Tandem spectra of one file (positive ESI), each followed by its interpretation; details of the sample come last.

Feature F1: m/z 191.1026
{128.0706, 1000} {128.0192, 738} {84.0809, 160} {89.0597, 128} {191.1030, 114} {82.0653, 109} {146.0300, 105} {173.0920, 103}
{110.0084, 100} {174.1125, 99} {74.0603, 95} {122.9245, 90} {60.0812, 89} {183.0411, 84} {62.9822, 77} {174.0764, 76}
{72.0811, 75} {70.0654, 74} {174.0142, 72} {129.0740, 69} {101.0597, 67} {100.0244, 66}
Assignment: Ion C7H15N2O4+, likely [M+H]+ of C7H14N2O4; structure open. Likely class: Carboxylic acids and derivatives. (p = 0.96). Elutes at 15 s.
Ranked candidates for C7H14N2O4 [M+H]+: 2,6-diaminopimelic acid, NC(CCCC(N)C(=O)O)C(=O)O 34%; 2,5-diamino-3-methylhexanedioic acid, CC(CC(N)C(=O)O)C(N)C(=O)O 3%; none of these 63%
Fragment ions: 60.0812: C3H10N+; 70.0654: C4H8N+; 72.0811: C4H10N+; 74.0603: C3H8NO+; 82.0653: C5H8N+; 84.0809: C5H10N+; 89.0597: C4H9O2+; 101.0597: C5H9O2+ loss of C2H6N2O2; 128.0706: C6H10NO2+ loss of CH5NO2; 173.0920: C7H13N2O3+ loss of H2O; 174.0764: C7H12NO4+ loss of NH3; 191.1030: precursor

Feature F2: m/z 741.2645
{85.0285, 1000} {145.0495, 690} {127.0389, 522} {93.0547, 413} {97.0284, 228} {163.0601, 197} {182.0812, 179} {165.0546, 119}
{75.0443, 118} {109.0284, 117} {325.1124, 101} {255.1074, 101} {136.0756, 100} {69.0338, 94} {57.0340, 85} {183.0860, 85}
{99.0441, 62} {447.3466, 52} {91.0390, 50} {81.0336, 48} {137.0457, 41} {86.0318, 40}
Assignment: C28H45N4O19+ fits the precursor and fragments; [M+H]+ of C28H44N4O19. Structure not assigned. Elutes at 22 s.
Fragment ions: 57.0340: C3H5O+; 69.0338: C4H5O+; 75.0443: C3H7O2+; 81.0336: C5H5O+; 85.0285: C4H5O2+; 91.0390: C3H7O3+; 93.0547: C3H9O3+; 97.0284: C5H5O2+; 99.0441: C5H7O2+; 109.0284: C6H5O2+; 127.0389: C6H7O3+; 136.0756: C8H10NO+; 137.0457: C5H5N4O+; 145.0495: C6H9O4+; 163.0601: C6H11O5+; 165.0546: C9H9O3+; 182.0812: C9H12NO3+

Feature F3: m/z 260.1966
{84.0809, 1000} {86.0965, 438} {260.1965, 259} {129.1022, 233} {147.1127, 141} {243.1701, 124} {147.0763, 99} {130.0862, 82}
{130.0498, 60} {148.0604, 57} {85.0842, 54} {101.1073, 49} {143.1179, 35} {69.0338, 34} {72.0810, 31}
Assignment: H-Lys-Leu-OH, CC(C)CC(NC(=O)C(N)CCCCN)C(=O)O or a close isomer (C12H25N3O3, [M+H]+). Likely class: Carboxylic acids and derivatives. (p = 0.92). Elutes at 23 s.
Ranked candidates for C12H25N3O3 [M+H]+: H-Lys-Leu-OH, CC(C)CC(NC(=O)C(N)CCCCN)C(=O)O 46%; Lysyl-Isoleucine, CCC(C)C(NC(=O)C(N)CCCCN)C(=O)O 4%; none of these 50%
Fragment ions: 84.0809: C5H10N+; 86.0965: C5H12N+; 101.1073: C5H13N2+; 129.1022: C6H13N2O+; 130.0498: C5H8NO3+; 130.0862: C6H12NO2+; 147.0763: C5H11N2O3+; 147.1127: C6H15N2O2+; 243.1701: C12H23N2O3+ loss of NH3; 260.1965: precursor

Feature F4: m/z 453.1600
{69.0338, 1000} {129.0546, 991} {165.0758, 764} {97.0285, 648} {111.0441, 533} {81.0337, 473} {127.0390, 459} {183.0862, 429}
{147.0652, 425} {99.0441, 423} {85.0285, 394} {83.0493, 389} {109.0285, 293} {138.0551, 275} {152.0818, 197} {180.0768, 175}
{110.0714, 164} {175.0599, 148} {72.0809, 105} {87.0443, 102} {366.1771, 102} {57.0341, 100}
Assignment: The ion is C18H29O13+. (p = 0.92). Elutes at 28 s.
Fragment ions: 57.0341: C3H5O+; 69.0338: C4H5O+; 81.0337: C5H5O+; 83.0493: C5H7O+; 85.0285: C4H5O2+; 87.0443: C4H7O2+; 97.0285: C5H5O2+; 99.0441: C5H7O2+; 109.0285: C6H5O2+; 111.0441: C6H7O2+; 127.0390: C6H7O3+; 129.0546: C6H9O3+; 147.0652: C6H11O4+; 165.0758: C6H13O5+; 175.0599: C7H11O5+; 183.0862: C6H15O6+

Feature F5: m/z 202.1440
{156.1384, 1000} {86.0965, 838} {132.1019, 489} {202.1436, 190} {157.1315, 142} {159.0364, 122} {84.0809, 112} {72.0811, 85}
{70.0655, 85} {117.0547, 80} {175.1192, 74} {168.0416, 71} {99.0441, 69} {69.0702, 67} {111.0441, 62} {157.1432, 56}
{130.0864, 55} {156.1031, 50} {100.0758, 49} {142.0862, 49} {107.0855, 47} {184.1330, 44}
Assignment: Ion C10H20NO3+, likely [M+H]+ of C10H19NO3; structure open. Likely class: Carboxylic acids and derivatives. (p = 0.94). Elutes at 33 s.
Fragment ions: 69.0702: C5H9+; 70.0655: C4H8N+; 72.0811: C4H10N+; 84.0809: C5H10N+; 86.0965: C5H12N+; 99.0441: C5H7O2+; 100.0758: C5H10NO+; 107.0855: C8H11+ loss of C2H9NO3; 111.0441: C6H7O2+ loss of C4H13NO; 117.0547: C5H9O3+ loss of C5H11N; 130.0864: C6H12NO2+ loss of C4H8O; 132.1019: C6H14NO2+ loss of C4H6O; 142.0862: C7H12NO2+ loss of C3H8O; 156.1384: C9H18NO+ loss of CH2O2; 184.1330: C10H18NO2+ loss of H2O; 202.1436: precursor

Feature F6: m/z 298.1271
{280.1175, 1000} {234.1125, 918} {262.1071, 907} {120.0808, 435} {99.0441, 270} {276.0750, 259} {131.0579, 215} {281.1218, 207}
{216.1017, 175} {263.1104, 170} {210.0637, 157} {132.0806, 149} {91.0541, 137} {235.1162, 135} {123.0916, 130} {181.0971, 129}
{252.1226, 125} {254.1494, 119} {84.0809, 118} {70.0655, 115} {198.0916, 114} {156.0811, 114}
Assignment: Ion C14H20NO6+, likely [M+H]+ of C14H19NO6; structure open. Likely class: Carboxylic acids and derivatives. (p = 0.96). Elutes at 38 s.
Ranked candidates for C14H19NO6 [M+H]+: O=C(O)C(Cc1ccccc1)NCC(=O)C(O)C(O)CO 9%; O=C(O)C(Cc1ccccc1)NCC1(O)OCC(O)C1O 6%; none of these 85%
Fragment ions: 70.0655: C4H8N+; 84.0809: C5H10N+; 91.0541: C7H7+; 99.0441: C5H7O2+; 120.0808: C8H10N+; 132.0806: C9H10N+; 156.0811: C11H10N+; 198.0916: C13H12NO+; 216.1017: C13H14NO2+ loss of CH6O4; 234.1125: C13H16NO3+ loss of CH2O2 + H2O; 252.1226: C13H18NO4+ loss of CH2O2; 262.1071: C14H16NO4+ loss of 2 H2O; 280.1175: C14H18NO5+ loss of H2O

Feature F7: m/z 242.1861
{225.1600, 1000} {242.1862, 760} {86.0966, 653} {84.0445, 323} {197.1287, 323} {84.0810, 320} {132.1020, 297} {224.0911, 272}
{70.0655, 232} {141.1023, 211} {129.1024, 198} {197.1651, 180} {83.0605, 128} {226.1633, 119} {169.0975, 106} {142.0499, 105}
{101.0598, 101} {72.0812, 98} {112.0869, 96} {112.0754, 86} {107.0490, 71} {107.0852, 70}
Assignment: Best ion formula, uncertain: C12H24N3O2+. (p = 0.69). Elutes at 43 s.
Ranked candidates for C12H23N3O2 [M+H]+: 3-(4-aminobutyl)-6-(2-methylpropyl)piperazine-2,5-dione, CC(C)CC1NC(=O)C(CCCCN)NC1=O 28%; 3-(4-aminobutyl)-6-[(2S)-butan-2-yl]piperazine-2,5-dione, CCC(C)C1NC(=O)C(CCCCN)NC1=O (in silico) 4%; none of these 68%
Fragment ions: 70.0655: C4H8N+; 72.0812: C4H10N+; 83.0605: C4H7N2+; 84.0445: C4H6NO+; 84.0810: C5H10N+; 86.0966: C5H12N+; 101.0598: C5H9O2+; 107.0490: C7H7O+; 107.0852: C8H11+; 112.0754: C6H10NO+; 112.0869: C5H10N3+; 129.1024: C6H13N2O+; 132.1020: C6H14NO2+; 141.1023: C7H13N2O+; 169.0975: C8H13N2O2+ loss of C4H11N; 197.1287: C10H17N2O2+ loss of C2H7N; 197.1651: C11H21N2O+ loss of CH3NO; 225.1600: C12H21N2O2+ loss of NH3; 242.1862: precursor

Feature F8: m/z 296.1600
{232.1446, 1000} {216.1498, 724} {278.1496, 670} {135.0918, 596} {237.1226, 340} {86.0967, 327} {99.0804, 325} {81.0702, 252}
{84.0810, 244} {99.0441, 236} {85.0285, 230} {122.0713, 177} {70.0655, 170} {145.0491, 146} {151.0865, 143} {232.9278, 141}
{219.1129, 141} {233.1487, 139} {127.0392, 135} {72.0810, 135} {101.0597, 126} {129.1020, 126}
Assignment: Best formula C14H21N3O4 as [M+H]+; not identified further. Elutes at 58 s.
Fragment ions: 70.0655: C4H8N+; 72.0810: C4H10N+; 81.0702: C6H9+; 84.0810: C5H10N+; 85.0285: C4H5O2+; 86.0967: C5H12N+; 99.0441: C5H7O2+; 99.0804: C6H11O+; 101.0597: C5H9O2+; 122.0713: C6H8N3+; 127.0392: C6H7O3+; 129.1020: C6H13N2O+; 135.0918: C8H11N2+; 145.0491: C6H9O4+; 151.0865: C8H11N2O+; 216.1498: C13H18N3+ loss of CH4O4; 219.1129: C12H15N2O2+ loss of C2H7NO2; 232.1446: C13H18N3O+ loss of CH2O2 + H2O; 237.1226: C12H17N2O3+ loss of C2H5NO; 278.1496: C14H20N3O3+ loss of H2O

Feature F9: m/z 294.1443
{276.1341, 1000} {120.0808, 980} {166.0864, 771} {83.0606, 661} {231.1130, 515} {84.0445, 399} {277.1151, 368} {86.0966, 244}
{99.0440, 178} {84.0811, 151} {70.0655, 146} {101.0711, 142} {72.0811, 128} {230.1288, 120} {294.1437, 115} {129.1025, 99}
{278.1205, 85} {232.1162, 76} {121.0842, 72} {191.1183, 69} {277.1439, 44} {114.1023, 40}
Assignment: The ion is C14H20N3O4+. (p = 1.00). Elutes at 59 s.
Fragment ions: 70.0655: C4H8N+; 72.0811: C4H10N+; 83.0606: C4H7N2+; 84.0445: C4H6NO+; 84.0811: C5H10N+; 86.0966: C5H12N+; 99.0440: C5H7O2+; 101.0711: C4H9N2O+; 114.1023: C5H12N3+; 120.0808: C8H10N+; 129.1025: C6H13N2O+; 166.0864: C9H12NO2+; 191.1183: C11H15N2O+; 230.1288: C13H16N3O+ loss of CH2O2 + H2O; 231.1130: C13H15N2O2+ loss of CH5NO2; 276.1341: C14H18N3O3+ loss of H2O; 294.1437: precursor

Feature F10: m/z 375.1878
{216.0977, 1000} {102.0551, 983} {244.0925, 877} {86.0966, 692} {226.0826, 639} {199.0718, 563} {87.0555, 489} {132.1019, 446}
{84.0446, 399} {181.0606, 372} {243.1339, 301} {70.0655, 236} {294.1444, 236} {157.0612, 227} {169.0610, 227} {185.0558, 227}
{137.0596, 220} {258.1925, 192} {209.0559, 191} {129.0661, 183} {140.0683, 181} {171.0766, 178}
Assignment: Ion C15H27N4O7+, likely [M+H]+ of C15H26N4O7; structure open. (p = 0.97). Elutes at 61 s.
Ranked candidates for C15H26N4O7 [M+H]+: Asn-Glu-Ile, CCC(C)C(NC(=O)C(CCC(=O)O)NC(=O)C(N)CC(N)=O)C(=O)O 7%; Asn-Glu-Leu, CC(C)CC(NC(=O)C(CCC(=O)O)NC(=O)C(N)CC(N)=O)C(=O)O 6%; none of these 87%
Fragment ions: 70.0655: C4H8N+; 84.0446: C4H6NO+; 86.0966: C5H12N+; 87.0555: C3H7N2O+; 102.0551: C4H8NO2+; 129.0661: C5H9N2O2+; 132.1019: C6H14NO2+; 137.0596: C8H9O2+; 140.0683: C5H8N4O+•; 157.0612: C6H9N2O3+; 169.0610: C7H9N2O3+; 171.0766: C7H11N2O3+; 181.0606: C8H9N2O3+; 185.0558: C7H9N2O4+; 199.0718: C8H11N2O4+; 216.0977: C8H14N3O4+; 226.0826: C9H12N3O4+; 243.1339: C11H19N2O4+; 244.0925: C9H14N3O5+; 294.1444: C14H20N3O4+ loss of CH7NO3

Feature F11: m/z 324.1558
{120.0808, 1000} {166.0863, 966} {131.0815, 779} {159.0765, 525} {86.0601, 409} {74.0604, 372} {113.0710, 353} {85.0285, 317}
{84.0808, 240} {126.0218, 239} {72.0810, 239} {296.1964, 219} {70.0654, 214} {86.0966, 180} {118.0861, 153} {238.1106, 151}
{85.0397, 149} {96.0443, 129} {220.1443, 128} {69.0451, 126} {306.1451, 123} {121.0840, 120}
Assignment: The ion is C15H22N3O5+. Likely class: Carboxylic acids and derivatives. May be an in-source fragment. (p = 1.00). Elutes at 81 s.
Fragment ions: 69.0451: C3H5N2+; 70.0654: C4H8N+; 72.0810: C4H10N+; 74.0604: C3H8NO+; 84.0808: C5H10N+; 85.0285: C4H5O2+; 85.0397: C3H5N2O+; 86.0601: C4H8NO+; 86.0966: C5H12N+; 96.0443: C5H6NO+; 113.0710: C5H9N2O+; 118.0861: C5H12NO2+; 120.0808: C8H10N+; 131.0815: C5H11N2O2+; 159.0765: C6H11N2O3+; 166.0863: C9H12NO2+; 220.1443: C12H18N3O+; 306.1451: C15H20N3O4+ loss of H2O

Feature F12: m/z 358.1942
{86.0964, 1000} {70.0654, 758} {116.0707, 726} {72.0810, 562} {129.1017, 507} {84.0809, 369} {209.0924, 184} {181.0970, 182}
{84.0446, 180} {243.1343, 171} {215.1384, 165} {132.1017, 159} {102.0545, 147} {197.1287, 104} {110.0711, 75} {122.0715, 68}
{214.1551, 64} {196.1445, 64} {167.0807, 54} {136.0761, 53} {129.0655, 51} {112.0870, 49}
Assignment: Ion C16H28N3O6+, likely [M+H]+ of C16H27N3O6; structure open. (p = 0.94). Elutes at 84 s.
Ranked candidates for C16H27N3O6 [M+H]+: Pro-Glu-Ile, CCC(C)C(NC(=O)C(CCC(=O)O)NC(=O)C1CCCN1)C(=O)O 12%; Glu-Ile-Pro, CCC(C)C(NC(=O)C(N)CCC(=O)O)C(=O)N1CCCC1C(=O)O 3%; none of these 85%
Fragment ions: 70.0654: C4H8N+; 72.0810: C4H10N+; 84.0446: C4H6NO+; 84.0809: C5H10N+; 86.0964: C5H12N+; 102.0545: C4H8NO2+; 110.0711: C5H8N3+; 112.0870: C5H10N3+; 116.0707: C5H10NO2+; 122.0715: C6H8N3+; 129.0655: C5H9N2O2+; 129.1017: C6H13N2O+; 132.1017: C6H14NO2+; 136.0761: C8H10NO+; 167.0807: C8H11N2O2+; 181.0970: C9H13N2O2+; 196.1445: C10H18N3O+; 197.1287: C10H17N2O2+; 209.0924: C10H13N2O3+; 214.1551: C10H20N3O2+; 215.1384: C10H19N2O3+; 243.1343: C11H19N2O4+

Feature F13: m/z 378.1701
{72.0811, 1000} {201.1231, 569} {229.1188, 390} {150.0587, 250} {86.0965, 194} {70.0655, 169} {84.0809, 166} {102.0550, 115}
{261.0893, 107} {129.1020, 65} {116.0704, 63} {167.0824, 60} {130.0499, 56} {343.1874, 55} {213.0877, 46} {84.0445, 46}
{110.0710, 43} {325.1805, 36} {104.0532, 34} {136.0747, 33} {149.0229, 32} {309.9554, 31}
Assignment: Ion C15H28N3O6S+, likely [M+H]+ of C15H27N3O6S; structure open. Likely class: Polypeptides. (p = 0.98). Elutes at 87 s.
Ranked candidates for C15H27N3O6S [M+H]+: Val-Glu-Met, CSCCC(NC(=O)C(CCC(=O)O)NC(=O)C(N)C(C)C)C(=O)O 50%; none of these 50%
Fragment ions: 70.0655: C4H8N+; 72.0811: C4H10N+; 84.0445: C4H6NO+; 84.0809: C5H10N+; 86.0965: C5H12N+; 102.0550: C4H8NO2+; 110.0710: C5H8N3+; 116.0704: C5H10NO2+; 129.1020: C6H13N2O+; 130.0499: C5H8NO3+; 150.0587: C5H12NO2S+; 167.0824: C8H11N2O2+; 201.1231: C9H17N2O3+; 213.0877: C9H13N2O4+; 229.1188: C10H17N2O4+; 261.0893: C10H17N2O4S+

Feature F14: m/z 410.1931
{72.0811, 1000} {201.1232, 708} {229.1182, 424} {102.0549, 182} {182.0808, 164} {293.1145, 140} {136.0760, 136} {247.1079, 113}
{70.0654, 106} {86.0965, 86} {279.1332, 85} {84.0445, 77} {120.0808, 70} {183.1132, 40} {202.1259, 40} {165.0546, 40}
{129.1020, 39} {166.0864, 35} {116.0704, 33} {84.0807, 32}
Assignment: Ion C19H28N3O7+, likely [M+H]+ of C19H27N3O7; structure open. Likely class: Polypeptides. (p = 0.97). Elutes at 88 s.
Ranked candidates for C19H27N3O7 [M+H]+: Val-Glu-Tyr, CC(C)C(N)C(=O)NC(CCC(=O)O)C(=O)NC(Cc1ccc(O)cc1)C(=O)O 48%; Glu-Val-Tyr, CC(C)C(NC(=O)C(N)CCC(=O)O)C(=O)NC(Cc1ccc(O)cc1)C(=O)O 8%; none of these 44%
Fragment ions: 70.0654: C4H8N+; 72.0811: C4H10N+; 84.0445: C4H6NO+; 86.0965: C5H12N+; 102.0549: C4H8NO2+; 120.0808: C8H10N+; 136.0760: C8H10NO+; 182.0808: C9H12NO3+; 183.1132: C9H15N2O2+; 201.1232: C9H17N2O3+; 229.1182: C10H17N2O4+; 247.1079: C13H15N2O3+; 279.1332: C14H19N2O4+; 293.1145: C14H17N2O5+

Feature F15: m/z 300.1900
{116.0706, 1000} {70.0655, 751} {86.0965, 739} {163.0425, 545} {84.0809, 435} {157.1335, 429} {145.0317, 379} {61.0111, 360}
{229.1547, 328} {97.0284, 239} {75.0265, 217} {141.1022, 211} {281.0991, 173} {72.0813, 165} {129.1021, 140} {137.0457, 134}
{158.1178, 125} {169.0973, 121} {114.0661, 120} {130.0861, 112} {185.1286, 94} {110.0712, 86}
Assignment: Ion C14H26N3O4+, likely [M+H]+ of C14H25N3O4; structure open. Likely class: Carboxylic acids and derivatives. (p = 0.95). Elutes at 88 s.
Ranked candidates for C14H25N3O4 [M+H]+: Ala-Ile-Pro, CCC(C)C(NC(=O)C(C)N)C(=O)N1CCCC1C(=O)O 34%; Ala-Leu-Pro, CC(C)CC(NC(=O)C(C)N)C(=O)N1CCCC1C(=O)O 9%; Leu-Ala-Pro, CC(C)CC(N)C(=O)NC(C)C(=O)N1CCCC1C(=O)O 4%; none of these 53%
Fragment ions: 70.0655: C4H8N+; 72.0813: C4H10N+; 84.0809: C5H10N+; 86.0965: C5H12N+; 97.0284: C5H5O2+; 110.0712: C5H8N3+; 114.0661: C4H8N3O+; 116.0706: C5H10NO2+; 129.1021: C6H13N2O+; 130.0861: C6H12NO2+; 141.1022: C7H13N2O+; 157.1335: C8H17N2O+; 158.1178: C8H16NO2+; 169.0973: C8H13N2O2+; 185.1286: C9H17N2O2+; 229.1547: C11H21N2O3+ loss of C3H5NO

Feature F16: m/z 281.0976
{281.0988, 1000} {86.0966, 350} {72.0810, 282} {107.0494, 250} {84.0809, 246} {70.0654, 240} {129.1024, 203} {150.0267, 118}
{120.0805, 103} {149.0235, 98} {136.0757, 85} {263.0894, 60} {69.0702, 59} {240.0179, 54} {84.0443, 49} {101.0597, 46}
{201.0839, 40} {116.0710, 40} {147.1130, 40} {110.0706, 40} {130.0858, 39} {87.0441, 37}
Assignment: Level 4: C9H17N2O8+. Elutes at 90 s.
Fragment ions: 69.0702: C5H9+; 70.0654: C4H8N+; 72.0810: C4H10N+; 84.0443: C4H6NO+; 84.0809: C5H10N+; 86.0966: C5H12N+; 87.0441: C4H7O2+; 101.0597: C5H9O2+; 107.0494: C7H7O+; 116.0710: C5H10NO2+; 120.0805: C8H10N+; 129.1024: C6H13N2O+; 130.0858: C6H12NO2+; 136.0757: C8H10NO+; 147.1130: C6H15N2O2+; 149.0235: C8H5O3+; 281.0988: precursor

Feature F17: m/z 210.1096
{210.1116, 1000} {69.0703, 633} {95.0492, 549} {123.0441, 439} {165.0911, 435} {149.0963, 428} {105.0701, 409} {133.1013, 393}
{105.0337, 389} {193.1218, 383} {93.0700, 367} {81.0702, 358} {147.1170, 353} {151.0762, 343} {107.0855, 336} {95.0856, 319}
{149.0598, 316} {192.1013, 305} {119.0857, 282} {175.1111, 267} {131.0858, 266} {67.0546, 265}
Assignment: The ion is C9H17NNaO3+. Another ion of the same compound would help confirm this. (p = 0.93). Elutes at 112 s.
Fragment ions: 67.0546: C5H7+; 69.0703: C5H9+; 81.0702: C6H9+; 93.0700: C7H9+; 95.0492: C6H7O+; 95.0856: C7H11+; 105.0337: C7H5O+; 105.0701: C8H9+; 107.0855: C8H11+; 119.0857: C9H11+ loss of H6NNaO3; 123.0441: C7H7O2+ loss of C2H10NNaO; 151.0762: C9H11O2+ loss of H6NNaO; 210.1116: precursor

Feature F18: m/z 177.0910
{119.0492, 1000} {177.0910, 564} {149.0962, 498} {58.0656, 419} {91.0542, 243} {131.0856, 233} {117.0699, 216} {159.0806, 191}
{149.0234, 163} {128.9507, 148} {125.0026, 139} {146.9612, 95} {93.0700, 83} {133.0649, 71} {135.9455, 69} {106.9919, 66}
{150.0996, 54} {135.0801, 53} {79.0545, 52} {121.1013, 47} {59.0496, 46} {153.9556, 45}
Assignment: The ion is C11H13O2+. May be an in-source fragment. (p = 1.00). Elutes at 129 s.
Fragment ions: 59.0496: C3H7O+; 79.0545: C6H7+ loss of C5H6O2; 91.0542: C7H7+ loss of C4H6O2; 93.0700: C7H9+ loss of C4H4O2; 117.0699: C9H9+ loss of C2H4O2; 119.0492: C8H7O+ loss of C3H6O; 121.1013: C9H13+ loss of C2O2; 131.0856: C10H11+ loss of CH2O2; 133.0649: C9H9O+ loss of C2H4O; 135.0801: C9H11O+ loss of C2H2O; 149.0962: C10H13O+ loss of CO; 159.0806: C11H11O+ loss of H2O; 177.0910: precursor

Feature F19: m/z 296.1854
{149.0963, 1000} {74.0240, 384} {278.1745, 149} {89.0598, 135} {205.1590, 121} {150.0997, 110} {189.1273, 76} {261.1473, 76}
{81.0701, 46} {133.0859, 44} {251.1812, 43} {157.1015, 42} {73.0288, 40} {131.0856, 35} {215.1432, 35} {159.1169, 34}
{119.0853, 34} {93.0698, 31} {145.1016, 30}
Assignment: The ion is C16H26NO4+. (p = 0.99). Elutes at 149 s.
Fragment ions: 74.0240: C2H4NO2+; 81.0701: C6H9+; 149.0963: C10H13O+; 157.1015: C12H13+; 189.1273: C13H17O+; 205.1590: C14H21O+ loss of C2H5NO3; 261.1473: C16H21O3+ loss of H2O + NH3; 278.1745: C16H24NO3+ loss of H2O

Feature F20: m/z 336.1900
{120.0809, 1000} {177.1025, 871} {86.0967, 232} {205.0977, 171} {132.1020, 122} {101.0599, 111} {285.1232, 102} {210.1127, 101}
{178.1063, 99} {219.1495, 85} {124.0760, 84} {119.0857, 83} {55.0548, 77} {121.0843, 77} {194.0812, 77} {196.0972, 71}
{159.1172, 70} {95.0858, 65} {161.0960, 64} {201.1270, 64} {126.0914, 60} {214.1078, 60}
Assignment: Ion C17H26N3O4+, likely [M+H]+ of C17H25N3O4; structure open. (p = 0.95). Elutes at 149 s.
Ranked candidates for C17H25N3O4 [M+H]+: Gly-Phe-Ile, CCC(C)C(NC(=O)C(Cc1ccccc1)NC(=O)CN)C(=O)O 14%; Gly-Phe-Leu, CC(C)CC(NC(=O)C(Cc1ccccc1)NC(=O)CN)C(=O)O 13%; Phe-Gly-Leu, CC(C)CC(NC(=O)CNC(=O)C(N)Cc1ccccc1)C(=O)O 4%; Phe-Gly-Ile, CCC(C)C(NC(=O)CNC(=O)C(N)Cc1ccccc1)C(=O)O 3%; none of these 66%
Fragment ions: 55.0548: C4H7+; 86.0967: C5H12N+; 95.0858: C7H11+; 101.0599: C5H9O2+; 119.0857: C9H11+; 120.0809: C8H10N+; 124.0760: C7H10NO+; 126.0914: C7H12NO+; 132.1020: C6H14NO2+; 159.1172: C12H15+; 161.0960: C11H13O+; 177.1025: C10H13N2O+; 194.0812: C10H12NO3+; 196.0972: C10H14NO3+; 201.1270: C14H17O+; 205.0977: C11H13N2O2+; 210.1127: C11H16NO3+; 214.1078: C10H16NO4+; 219.1495: C13H19N2O+

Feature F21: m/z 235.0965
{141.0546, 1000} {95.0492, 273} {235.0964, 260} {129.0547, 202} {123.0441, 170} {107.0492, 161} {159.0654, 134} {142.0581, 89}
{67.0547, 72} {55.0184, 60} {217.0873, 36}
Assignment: The ion is C13H15O4+. (p = 1.00). Elutes at 150 s.
Fragment ions: 55.0184: C3H3O+; 67.0547: C5H7+; 95.0492: C6H7O+; 107.0492: C7H7O+; 123.0441: C7H7O2+; 129.0547: C6H9O3+; 141.0546: C7H9O3+ loss of C6H6O; 159.0654: C7H11O4+ loss of C6H4; 235.0964: precursor

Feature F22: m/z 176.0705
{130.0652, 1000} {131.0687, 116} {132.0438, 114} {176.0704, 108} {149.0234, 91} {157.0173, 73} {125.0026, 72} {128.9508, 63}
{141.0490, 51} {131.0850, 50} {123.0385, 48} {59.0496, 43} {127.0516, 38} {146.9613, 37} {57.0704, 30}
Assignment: Ion C10H10NO2+, likely [M+H]+ of C10H9NO2; structure open. (p = 0.97). Elutes at 165 s.
Ranked candidates for C10H9NO2 [M+H]+: Indole-3-acetic acid, O=C(O)Cc1c[nH]c2ccccc12 37%; 1,4-dihydroquinoline-4-carboxylic acid, O=C(O)C1C=CNc2ccccc21 4%; 2-(1H-isoindol-1-yl)acetic acid, O=C(O)CC1N=Cc2ccccc21 4%; none of these 55%
Fragment ions: 130.0652: C9H8N+ loss of CH2O2; 132.0438: C8H6NO+ loss of C2H4O; 176.0704: precursor

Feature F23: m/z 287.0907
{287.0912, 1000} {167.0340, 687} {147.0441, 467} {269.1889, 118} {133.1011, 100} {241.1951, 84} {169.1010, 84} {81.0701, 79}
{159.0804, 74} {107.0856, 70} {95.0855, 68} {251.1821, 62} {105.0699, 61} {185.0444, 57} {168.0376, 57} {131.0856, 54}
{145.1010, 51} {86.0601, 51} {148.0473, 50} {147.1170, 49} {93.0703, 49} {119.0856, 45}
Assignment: The ion is C16H15O5+. (p = 1.00). Elutes at 171 s.
Fragment ions: 81.0701: C6H9+; 93.0703: C7H9+; 105.0699: C8H9+; 107.0856: C8H11+; 119.0856: C9H11+; 131.0856: C10H11+; 147.0441: C9H7O2+; 159.0804: C11H11O+; 167.0340: C8H7O4+; 169.1010: C13H13+; 185.0444: C8H9O5+; 287.0912: precursor

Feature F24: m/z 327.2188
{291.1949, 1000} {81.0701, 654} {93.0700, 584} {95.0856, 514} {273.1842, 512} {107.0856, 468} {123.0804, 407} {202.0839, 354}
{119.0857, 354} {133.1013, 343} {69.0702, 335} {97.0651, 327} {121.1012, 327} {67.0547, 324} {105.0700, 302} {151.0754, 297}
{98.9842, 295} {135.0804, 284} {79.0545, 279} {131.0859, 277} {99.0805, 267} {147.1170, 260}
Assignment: The ion is C18H31O5+. (p = 1.00). Elutes at 183 s.
Fragment ions: 67.0547: C5H7+; 69.0702: C5H9+; 79.0545: C6H7+; 81.0701: C6H9+; 93.0700: C7H9+; 95.0856: C7H11+; 97.0651: C6H9O+; 99.0805: C6H11O+; 105.0700: C8H9+; 107.0856: C8H11+; 119.0857: C9H11+; 121.1012: C9H13+; 123.0804: C8H11O+; 131.0859: C10H11+; 133.1013: C10H13+; 135.0804: C9H11O+; 147.1170: C11H15+; 151.0754: C9H11O2+; 273.1842: C18H25O2+ loss of 3 H2O; 291.1949: C18H27O3+ loss of 2 H2O

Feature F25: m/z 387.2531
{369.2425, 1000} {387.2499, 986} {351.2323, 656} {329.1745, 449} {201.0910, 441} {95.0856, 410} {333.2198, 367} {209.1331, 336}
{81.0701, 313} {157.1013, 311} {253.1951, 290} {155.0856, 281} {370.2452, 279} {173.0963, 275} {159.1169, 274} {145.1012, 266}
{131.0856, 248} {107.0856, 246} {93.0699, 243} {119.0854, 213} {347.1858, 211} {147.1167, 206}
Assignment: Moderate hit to Bufalin, CC12CCC(O)CC1CCC1C2CCC2(C)C(c3ccc(=O)oc3)CCC12O; C24H34O4 as [M+H]+. The formula is firmer than the structure. Class: Lipids and lipid-like molecules / Steroids and steroid derivatives. Elutes at 203 s.
Fragment ions: 81.0701: C6H9+; 93.0699: C7H9+; 95.0856: C7H11+; 107.0856: C8H11+; 119.0854: C9H11+; 131.0856: C10H11+; 145.1012: C11H13+; 147.1167: C11H15+; 155.0856: C12H11+; 157.1013: C12H13+; 159.1169: C12H15+; 209.1331: C16H17+; 253.1951: C19H25+; 333.2198: C24H29O+ loss of 3 H2O; 351.2323: C24H31O2+ loss of 2 H2O; 369.2425: C24H33O3+ loss of H2O; 387.2499: precursor

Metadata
Sample origin: Rattus norvegicus
Acquired on: Q Exactive
Run details: material: feces
Data set: ONR RatStudy
